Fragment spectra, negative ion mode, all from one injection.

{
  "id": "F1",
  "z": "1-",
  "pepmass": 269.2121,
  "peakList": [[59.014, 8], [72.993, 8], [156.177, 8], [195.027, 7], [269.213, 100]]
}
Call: Ion formula C16H29O3-; adduct and structure open. Estimated probability 0.93. Elutes at 3.7 min. CE 30.
Fragment ions: m/z 269.213 C16H29O3- (precursor) | m/z 72.993 C2HO3- | m/z 59.014 C2H3O2-

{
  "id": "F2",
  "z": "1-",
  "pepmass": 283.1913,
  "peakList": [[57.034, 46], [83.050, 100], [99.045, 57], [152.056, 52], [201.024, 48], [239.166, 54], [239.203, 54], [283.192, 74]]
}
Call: Ion formula C16H27O4-; adduct and structure open. Estimated probability 0.94. Elutes at 3.7 min. CE 30.
Fragment ions: m/z 283.192 C16H27O4- (precursor) | m/z 239.166 C14H23O3- | m/z 99.045 C5H7O2- | m/z 83.050 C5H7O- | m/z 57.034 C3H5O-

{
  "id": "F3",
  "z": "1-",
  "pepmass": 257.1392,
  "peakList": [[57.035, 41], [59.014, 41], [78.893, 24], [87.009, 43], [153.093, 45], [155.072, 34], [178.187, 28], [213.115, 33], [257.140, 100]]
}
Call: Ion formula C13H21O5-; adduct and structure open. Estimated probability 1.00. Elutes at 3.8 min. CE 30.
Fragment ions: m/z 257.140 C13H21O5- (precursor) | m/z 155.072 C8H11O3- | m/z 153.093 C9H13O2- | m/z 87.009 C3H3O3- | m/z 59.014 C2H3O2- | m/z 57.035 C3H5O-

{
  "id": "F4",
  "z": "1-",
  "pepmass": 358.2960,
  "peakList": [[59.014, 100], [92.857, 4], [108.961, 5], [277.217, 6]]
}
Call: Ion formula C20H40NO4-; adduct and structure open. Estimated probability 0.98. Elutes at 3.8 min. CE 30.
Fragment ions: m/z 277.217 C18H29O2- | m/z 59.014 C2H3O2-

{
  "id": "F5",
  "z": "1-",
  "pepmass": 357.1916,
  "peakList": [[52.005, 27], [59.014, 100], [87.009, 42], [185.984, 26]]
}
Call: Ion formula C18H29O7-; adduct and structure open. Estimated probability 0.91. Elutes at 3.8 min. CE 30.
Fragment ions: m/z 87.009 C3H3O3- | m/z 59.014 C2H3O2-

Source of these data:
Species: Caenorhabditis elegans
Acquired on: Thermo Orbitrap ID-X Tribrid
Genotype: osm-8(dr170) mutant
Material: whole worms (day 1 adults)
Method: negative mode lipidomics, C18
Time: day 1 adult
Medium: NGM plates with OP50, 51 mM NaCl
Sample metadata: sample source: C.Elegans tissue
Data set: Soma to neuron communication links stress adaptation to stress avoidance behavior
